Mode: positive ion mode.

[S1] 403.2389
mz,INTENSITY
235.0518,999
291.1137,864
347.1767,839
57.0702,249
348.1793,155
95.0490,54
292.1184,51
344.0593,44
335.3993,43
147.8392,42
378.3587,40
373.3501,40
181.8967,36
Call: Likely formula C24H35O3P ([M+H]+, ion C24H36O3P+). Class: Benzene and substituted derivatives. RT = 9.1 min.
Fragment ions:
  m/z 347.1767 C20H28O3P+ loss of C4H8
  m/z 291.1137 C16H20O3P+
  m/z 235.0518 C12H12O3P+
  m/z 57.0702 C4H9+
Possible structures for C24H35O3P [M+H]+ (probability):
  CC(C)(C)c1ccc(OP(O)Oc2ccc(C(C)(C)C)cc2C(C)(C)C)cc1, p=12%
  CC(C)(C)c1ccc(OP(O)Oc2ccccc2C(C)(C)C)c(C(C)(C)C)c1, p=9%
  CCCCOP(Oc1ccc(C(C)(C)C)cc1)Oc1ccc(C(C)(C)C)cc1 (in silico), p=4%
  not listed, p=75%

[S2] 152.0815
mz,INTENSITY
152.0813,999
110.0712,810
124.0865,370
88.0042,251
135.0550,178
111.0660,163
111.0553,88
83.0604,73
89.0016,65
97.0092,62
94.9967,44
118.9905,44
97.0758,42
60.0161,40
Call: The ion is C7H10N3O+. RT = 9.4 min.
Fragment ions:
  m/z 152.0813 precursor
  m/z 135.0550 C7H7N2O+ loss of NH3
  m/z 124.0865 C6H10N3+ loss of CO
  m/z 111.0553 C5H7N2O+ loss of C2H3N
  m/z 110.0712 C5H8N3+ loss of C2H2O
  m/z 97.0758 C5H9N2+ loss of C2HNO
  m/z 83.0604 C4H7N2+ loss of C3H3NO
Possible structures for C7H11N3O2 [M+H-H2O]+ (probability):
  3-amino-4-(1H-imidazol-5-yl)butanoic acid, NC(CC(=O)O)Cc1cnc[nH]1, p=30%
  1-Methyl-L-histidine, Cn1cnc(CC(N)C(=O)O)c1, p=4%
  not listed, p=66%

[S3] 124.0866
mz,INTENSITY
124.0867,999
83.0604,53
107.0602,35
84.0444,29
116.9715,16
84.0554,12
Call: The ion is C6H10N3+. Class: Diazines. RT = 9.4 min.
Fragment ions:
  m/z 124.0867 precursor
  m/z 107.0602 C6H7N2+ loss of NH3
  m/z 84.0554 C3H6N3+ loss of C3H4
  m/z 83.0604 C4H7N2+ loss of C2H3N

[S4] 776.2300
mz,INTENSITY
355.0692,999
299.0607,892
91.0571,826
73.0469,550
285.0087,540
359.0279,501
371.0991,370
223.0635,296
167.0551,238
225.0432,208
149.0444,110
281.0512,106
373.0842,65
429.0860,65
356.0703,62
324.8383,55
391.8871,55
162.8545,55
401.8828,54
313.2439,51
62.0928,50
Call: Not annotated. RT = 9.6 min

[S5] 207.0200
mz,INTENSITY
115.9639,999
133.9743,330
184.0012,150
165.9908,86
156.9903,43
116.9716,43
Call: Not annotated. RT = 9.7 min

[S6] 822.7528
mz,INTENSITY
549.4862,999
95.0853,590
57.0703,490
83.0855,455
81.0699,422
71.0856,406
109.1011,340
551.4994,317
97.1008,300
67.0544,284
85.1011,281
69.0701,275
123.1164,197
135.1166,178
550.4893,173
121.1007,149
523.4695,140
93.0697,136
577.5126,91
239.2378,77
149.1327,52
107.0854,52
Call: Lipid: TG 48:1 (C51H96O6, [M+NH4]+). RT = 10.0 min.
Fragment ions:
  m/z 549.4862 C35H65O4+
  m/z 523.4695 C33H63O4+
  m/z 149.1327 C11H17+
  m/z 135.1166 C10H15+
  m/z 123.1164 C9H15+
  m/z 121.1007 C9H13+
  m/z 109.1011 C8H13+
  m/z 107.0854 C8H11+
  m/z 97.1008 C7H13+
  m/z 95.0853 C7H11+
  m/z 93.0697 C7H9+
  m/z 85.1011 C6H13+
  m/z 83.0855 C6H11+
  m/z 81.0699 C6H9+
  m/z 71.0856 C5H11+
  m/z 69.0701 C5H9+
  m/z 67.0544 C5H7+
  m/z 57.0703 C4H9+

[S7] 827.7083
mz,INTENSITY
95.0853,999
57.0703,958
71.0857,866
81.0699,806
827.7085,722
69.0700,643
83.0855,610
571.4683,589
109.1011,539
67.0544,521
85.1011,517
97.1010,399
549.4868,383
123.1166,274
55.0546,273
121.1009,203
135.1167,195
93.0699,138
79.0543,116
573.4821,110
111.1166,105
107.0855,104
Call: Likely formula C51H96O6 ([M+Na]+, ion C51H96NaO6+). Class: Glycerolipids. RT = 10.1 min.
Fragment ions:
  m/z 827.7085 precursor
  m/z 571.4683 C35H64NaO4+
  m/z 549.4868 C35H65O4+
  m/z 135.1167 C10H15+
  m/z 123.1166 C9H15+
  m/z 121.1009 C9H13+
  m/z 111.1166 C8H15+
  m/z 109.1011 C8H13+
  m/z 107.0855 C8H11+
  m/z 97.1010 C7H13+
  m/z 95.0853 C7H11+
  m/z 93.0699 C7H9+
  m/z 85.1011 C6H13+
  m/z 83.0855 C6H11+
  m/z 81.0699 C6H9+
  m/z 79.0543 C6H7+
  m/z 71.0857 C5H11+
  m/z 69.0700 C5H9+
  m/z 67.0544 C5H7+
  m/z 57.0703 C4H9+
  m/z 55.0546 C4H7+

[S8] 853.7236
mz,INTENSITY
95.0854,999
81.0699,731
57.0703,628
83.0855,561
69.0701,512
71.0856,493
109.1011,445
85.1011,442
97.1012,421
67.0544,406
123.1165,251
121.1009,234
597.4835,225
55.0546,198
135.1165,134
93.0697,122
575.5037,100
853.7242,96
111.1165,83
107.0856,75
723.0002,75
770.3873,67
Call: Likely formula C53H98O6 ([M+Na]+, ion C53H98NaO6+). Class: Glycerolipids. RT = 10.1 min.
Fragment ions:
  m/z 853.7242 precursor
  m/z 597.4835 C37H66NaO4+
  m/z 575.5037 C37H67O4+
  m/z 135.1165 C10H15+
  m/z 123.1165 C9H15+
  m/z 121.1009 C9H13+
  m/z 111.1165 C8H15+
  m/z 109.1011 C8H13+
  m/z 107.0856 C8H11+
  m/z 97.1012 C7H13+
  m/z 95.0854 C7H11+
  m/z 93.0697 C7H9+
  m/z 85.1011 C6H13+
  m/z 83.0855 C6H11+
  m/z 81.0699 C6H9+
  m/z 71.0856 C5H11+
  m/z 69.0701 C5H9+
  m/z 67.0544 C5H7+
  m/z 57.0703 C4H9+
  m/z 55.0546 C4H7+

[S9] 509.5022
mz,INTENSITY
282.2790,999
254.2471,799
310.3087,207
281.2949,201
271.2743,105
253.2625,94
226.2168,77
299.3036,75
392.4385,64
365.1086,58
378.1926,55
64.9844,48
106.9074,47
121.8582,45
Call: Likely formula C32H64N2O2 ([M+H]+, ion C32H65N2O2+). Class: Fatty Acyls. RT = 10.3 min.
Fragment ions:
  m/z 282.2790 C18H36NO+
  m/z 281.2949 C18H37N2+
  m/z 271.2743 C16H35N2O+
  m/z 254.2471 C16H32NO+
  m/z 253.2625 C16H33N2+
  m/z 226.2168 C14H28NO+
Possible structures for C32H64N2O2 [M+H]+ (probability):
  N-[2-(tetradecanoylamino)ethyl]hexadecanamide, CCCCCCCCCCCCCCCC(=O)NCCNC(=O)CCCCCCCCCCCCC, p=50%
  not listed, p=50%

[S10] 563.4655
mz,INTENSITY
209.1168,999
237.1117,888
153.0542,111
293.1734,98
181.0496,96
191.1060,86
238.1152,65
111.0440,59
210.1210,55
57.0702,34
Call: The ion is C35H63O5+. RT = 10.3 min.
Fragment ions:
  m/z 293.1734 C17H25O4+
  m/z 237.1117 C13H17O4+
  m/z 209.1168 C12H17O3+
  m/z 191.1060 C12H15O2+
  m/z 181.0496 C9H9O4+
  m/z 153.0542 C8H9O3+
  m/z 111.0440 C6H7O2+

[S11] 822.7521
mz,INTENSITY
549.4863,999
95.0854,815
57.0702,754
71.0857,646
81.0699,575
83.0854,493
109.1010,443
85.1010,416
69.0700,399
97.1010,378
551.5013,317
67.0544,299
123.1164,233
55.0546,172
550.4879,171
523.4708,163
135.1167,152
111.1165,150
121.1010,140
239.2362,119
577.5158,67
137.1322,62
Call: [M+NH4]+ of TG 48:1, C51H96O6 (rule-based lipid annotation). RT = 10.6 min.
Fragment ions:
  m/z 551.5013 C35H67O4+
  m/z 549.4863 C35H65O4+
  m/z 523.4708 C33H63O4+
  m/z 239.2362 C16H31O+
  m/z 137.1322 C10H17+
  m/z 135.1167 C10H15+
  m/z 123.1164 C9H15+
  m/z 121.1010 C9H13+
  m/z 111.1165 C8H15+
  m/z 109.1010 C8H13+
  m/z 97.1010 C7H13+
  m/z 95.0854 C7H11+
  m/z 85.1010 C6H13+
  m/z 83.0854 C6H11+
  m/z 81.0699 C6H9+
  m/z 71.0857 C5H11+
  m/z 69.0700 C5H9+
  m/z 67.0544 C5H7+
  m/z 57.0702 C4H9+
  m/z 55.0546 C4H7+

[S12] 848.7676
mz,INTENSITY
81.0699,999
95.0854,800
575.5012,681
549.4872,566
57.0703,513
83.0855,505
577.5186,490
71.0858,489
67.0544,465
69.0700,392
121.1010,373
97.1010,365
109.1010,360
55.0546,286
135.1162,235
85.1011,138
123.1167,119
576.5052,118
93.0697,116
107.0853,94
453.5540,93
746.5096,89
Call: [M+NH4]+ of TG 50:2, C53H98O6 (rule-based lipid annotation). RT = 10.6 min.
Fragment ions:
  m/z 577.5186 C37H69O4+
  m/z 575.5012 C37H67O4+
  m/z 549.4872 C35H65O4+
  m/z 135.1162 C10H15+
  m/z 123.1167 C9H15+
  m/z 121.1010 C9H13+
  m/z 109.1010 C8H13+
  m/z 107.0853 C8H11+
  m/z 97.1010 C7H13+
  m/z 95.0854 C7H11+
  m/z 93.0697 C7H9+
  m/z 85.1011 C6H13+
  m/z 83.0855 C6H11+
  m/z 81.0699 C6H9+
  m/z 71.0858 C5H11+
  m/z 69.0700 C5H9+
  m/z 67.0544 C5H7+
  m/z 57.0703 C4H9+
  m/z 55.0546 C4H7+

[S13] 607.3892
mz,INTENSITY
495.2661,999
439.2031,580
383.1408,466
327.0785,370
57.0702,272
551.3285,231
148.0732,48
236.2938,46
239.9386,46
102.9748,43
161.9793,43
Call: Likely formula C38H55O4P ([M+H]+, ion C38H56O4P+). Class: Organic phosphoric acids and derivatives. RT = 10.6 min.
Fragment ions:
  m/z 551.3285 C34H48O4P+ loss of C4H8
  m/z 495.2661 C30H40O4P+
  m/z 439.2031 C26H32O4P+
  m/z 383.1408 C22H24O4P+
  m/z 327.0785 C18H16O4P+
  m/z 57.0702 C4H9+
Possible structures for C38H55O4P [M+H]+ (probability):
  CC(C)(C)c1ccc(OP(=O)(Oc2ccc(C(C)(C)C)cc2C(C)(C)C)Oc2ccc(C(C)(C)C)cc2C(C)(C)C)cc1 (in silico), p=15%
  (2-tert-butylphenyl) bis(2,4-ditert-butylphenyl) phosphate, CC(C)(C)c1ccc(OP(=O)(Oc2ccccc2C(C)(C)C)Oc2ccc(C(C)(C)C)cc2C(C)(C)C)c(C(C)(C)C)c1, p=14%
  not listed, p=71%

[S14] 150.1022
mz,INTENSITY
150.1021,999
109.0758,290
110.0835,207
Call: The ion is C8H12N3+. RT = 10.9 min.
Fragment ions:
  m/z 150.1021 precursor
  m/z 109.0758 C6H9N2+ loss of C2H3N

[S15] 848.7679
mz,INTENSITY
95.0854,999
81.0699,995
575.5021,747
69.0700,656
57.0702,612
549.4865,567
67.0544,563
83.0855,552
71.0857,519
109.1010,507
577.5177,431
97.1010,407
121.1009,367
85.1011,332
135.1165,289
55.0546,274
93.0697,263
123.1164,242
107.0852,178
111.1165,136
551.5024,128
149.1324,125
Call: Level 3: TG 50:2 | C53H98O6 | [M+NH4]+. RT = 11.1 min.
Fragment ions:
  m/z 577.5177 C37H69O4+
  m/z 575.5021 C37H67O4+
  m/z 551.5024 C35H67O4+
  m/z 549.4865 C35H65O4+
  m/z 149.1324 C11H17+
  m/z 135.1165 C10H15+
  m/z 123.1164 C9H15+
  m/z 121.1009 C9H13+
  m/z 111.1165 C8H15+
  m/z 109.1010 C8H13+
  m/z 107.0852 C8H11+
  m/z 97.1010 C7H13+
  m/z 95.0854 C7H11+
  m/z 93.0697 C7H9+
  m/z 85.1011 C6H13+
  m/z 83.0855 C6H11+
  m/z 81.0699 C6H9+
  m/z 71.0857 C5H11+
  m/z 69.0700 C5H9+
  m/z 67.0544 C5H7+
  m/z 57.0702 C4H9+
  m/z 55.0546 C4H7+

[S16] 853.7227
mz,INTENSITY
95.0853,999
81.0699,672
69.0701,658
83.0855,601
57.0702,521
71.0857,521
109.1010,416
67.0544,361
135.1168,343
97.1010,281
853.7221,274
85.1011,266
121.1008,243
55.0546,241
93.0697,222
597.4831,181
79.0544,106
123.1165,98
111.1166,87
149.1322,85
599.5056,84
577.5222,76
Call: Likely formula C53H98O6 ([M+Na]+, ion C53H98NaO6+). Class: Glycerolipids. RT = 11.1 min.
Fragment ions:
  m/z 853.7221 precursor
  m/z 597.4831 C37H66NaO4+
  m/z 149.1322 C11H17+
  m/z 135.1168 C10H15+
  m/z 123.1165 C9H15+
  m/z 121.1008 C9H13+
  m/z 111.1166 C8H15+
  m/z 109.1010 C8H13+
  m/z 97.1010 C7H13+
  m/z 95.0853 C7H11+
  m/z 93.0697 C7H9+
  m/z 85.1011 C6H13+
  m/z 83.0855 C6H11+
  m/z 81.0699 C6H9+
  m/z 79.0544 C6H7+
  m/z 71.0857 C5H11+
  m/z 69.0701 C5H9+
  m/z 67.0544 C5H7+
  m/z 57.0702 C4H9+
  m/z 55.0546 C4H7+

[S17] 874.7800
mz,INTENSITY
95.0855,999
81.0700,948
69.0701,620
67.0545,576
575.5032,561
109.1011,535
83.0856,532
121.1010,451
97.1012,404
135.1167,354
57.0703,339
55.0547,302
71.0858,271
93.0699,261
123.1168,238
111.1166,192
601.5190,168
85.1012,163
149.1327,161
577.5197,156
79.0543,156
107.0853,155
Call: Lipid: TG 52:3 (C55H100O6, [M+NH4]+). Only the total of carbons and double bonds is known. RT = 11.5 min.
Fragment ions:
  m/z 601.5190 C39H69O4+
  m/z 577.5197 C37H69O4+
  m/z 575.5032 C37H67O4+
  m/z 149.1327 C11H17+
  m/z 135.1167 C10H15+
  m/z 123.1168 C9H15+
  m/z 121.1010 C9H13+
  m/z 111.1166 C8H15+
  m/z 109.1011 C8H13+
  m/z 107.0853 C8H11+
  m/z 97.1012 C7H13+
  m/z 95.0855 C7H11+
  m/z 93.0699 C7H9+
  m/z 85.1012 C6H13+
  m/z 83.0856 C6H11+
  m/z 81.0700 C6H9+
  m/z 79.0543 C6H7+
  m/z 71.0858 C5H11+
  m/z 69.0701 C5H9+
  m/z 67.0545 C5H7+
  m/z 57.0703 C4H9+
  m/z 55.0547 C4H7+

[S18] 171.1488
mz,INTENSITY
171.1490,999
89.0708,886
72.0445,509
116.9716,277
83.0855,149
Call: Likely formula C9H18N2O ([M+H]+, ion C9H19N2O+). RT = 11.6 min.
Fragment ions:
  m/z 171.1490 precursor
  m/z 89.0708 C3H9N2O+ loss of C6H10
  m/z 83.0855 C6H11+ loss of C3H8N2O
  m/z 72.0445 C3H6NO+ loss of C6H13N
Possible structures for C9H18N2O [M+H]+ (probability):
  3-Cyclohexyl-1,1-dimethylurea, CN(C)C(=O)NC1CCCCC1, p=24%
  not listed, p=76%

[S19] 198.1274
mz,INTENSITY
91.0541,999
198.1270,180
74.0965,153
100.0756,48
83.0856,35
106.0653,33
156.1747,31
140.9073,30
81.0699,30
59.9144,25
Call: The ion is C14H16N+. Class: Benzene and substituted derivatives. RT = 11.7 min.
Fragment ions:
  m/z 198.1270 precursor
  m/z 91.0541 C7H7+

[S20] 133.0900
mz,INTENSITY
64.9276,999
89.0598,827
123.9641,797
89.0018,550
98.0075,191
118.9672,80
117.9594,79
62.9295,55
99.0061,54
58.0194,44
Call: No annotation. RT = 11.7 min

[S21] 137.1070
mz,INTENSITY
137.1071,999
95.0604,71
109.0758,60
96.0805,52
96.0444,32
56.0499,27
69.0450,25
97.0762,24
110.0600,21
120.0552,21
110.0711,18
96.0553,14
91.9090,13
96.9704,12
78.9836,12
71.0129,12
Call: The ion is C8H13N2+. RT = 11.7 min.
Fragment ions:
  m/z 137.1071 precursor
  m/z 109.0758 C6H9N2+ loss of C2H4
  m/z 97.0762 C5H9N2+ loss of C3H4
  m/z 96.0805 C6H10N+ loss of C2H3N
  m/z 95.0604 C5H7N2+ loss of C3H6
  m/z 69.0450 C3H5N2+ loss of C5H8
  m/z 56.0499 C3H6N+ loss of C5H7N

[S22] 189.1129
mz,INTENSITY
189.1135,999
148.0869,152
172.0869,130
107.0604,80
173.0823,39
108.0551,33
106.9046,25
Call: The ion is C10H13N4+. RT = 11.7 min.
Fragment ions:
  m/z 189.1135 precursor
  m/z 173.0823 C9H9N4+ loss of CH4
  m/z 172.0869 C10H10N3+ loss of NH3
  m/z 148.0869 C8H10N3+ loss of C2H3N
  m/z 108.0551 C5H6N3+ loss of C5H7N
  m/z 107.0604 C6H7N2+ loss of C4H6N2

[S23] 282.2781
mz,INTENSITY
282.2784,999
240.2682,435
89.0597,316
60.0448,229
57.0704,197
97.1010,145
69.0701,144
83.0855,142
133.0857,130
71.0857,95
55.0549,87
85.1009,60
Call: The ion is C18H36NO+. RT = 11.7 min.
Fragment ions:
  m/z 282.2784 precursor
  m/z 240.2682 C16H34N+ loss of C2H2O
  m/z 97.1010 C7H13+
  m/z 85.1009 C6H13+
  m/z 83.0855 C6H11+
  m/z 71.0857 C5H11+
  m/z 69.0701 C5H9+
  m/z 60.0448 C2H6NO+
  m/z 57.0704 C4H9+
  m/z 55.0549 C4H7+
Possible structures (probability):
  N-[(E)-hexadec-2-enyl]acetamide, CCCCCCCCCCCCCC=CCNC(C)=O as [M+H]+, p=44%
  N-[(2S,3R)-3-hydroxyhexadecan-2-yl]acetamide, CCCCCCCCCCCCCC(O)C(C)NC(C)=O as [M+H-H2O]+, p=8%
  not listed, p=48%

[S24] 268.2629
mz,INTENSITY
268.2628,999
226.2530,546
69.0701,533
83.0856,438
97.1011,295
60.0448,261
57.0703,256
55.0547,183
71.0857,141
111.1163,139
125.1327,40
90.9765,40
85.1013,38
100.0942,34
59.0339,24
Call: Tentative composition C17H34NO+. RT = 11.7 min.
Fragment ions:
  m/z 268.2628 precursor
  m/z 226.2530 C15H32N+ loss of C2H2O
  m/z 125.1327 C9H17+
  m/z 111.1163 C8H15+
  m/z 97.1011 C7H13+
  m/z 85.1013 C6H13+
  m/z 83.0856 C6H11+
  m/z 71.0857 C5H11+
  m/z 69.0701 C5H9+
  m/z 60.0448 C2H6NO+
  m/z 57.0703 C4H9+
  m/z 55.0547 C4H7+

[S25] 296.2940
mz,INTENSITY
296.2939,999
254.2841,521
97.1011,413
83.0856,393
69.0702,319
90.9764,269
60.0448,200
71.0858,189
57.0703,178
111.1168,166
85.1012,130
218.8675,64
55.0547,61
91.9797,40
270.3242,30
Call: The ion is C19H38NO+. RT = 11.8 min.
Fragment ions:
  m/z 296.2939 precursor
  m/z 254.2841 C17H36N+ loss of C2H2O
  m/z 111.1168 C8H15+
  m/z 97.1011 C7H13+
  m/z 85.1012 C6H13+
  m/z 83.0856 C6H11+
  m/z 71.0858 C5H11+
  m/z 69.0702 C5H9+
  m/z 60.0448 C2H6NO+
  m/z 57.0703 C4H9+
  m/z 55.0547 C4H7+

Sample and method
Sample origin: Mus musculus
MS platform: Q Exactive
Preparation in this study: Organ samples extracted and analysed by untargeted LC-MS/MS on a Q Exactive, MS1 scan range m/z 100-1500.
Run details: material: brain; sex: female
Data set: ABX 3D Mouse Plates 22-28
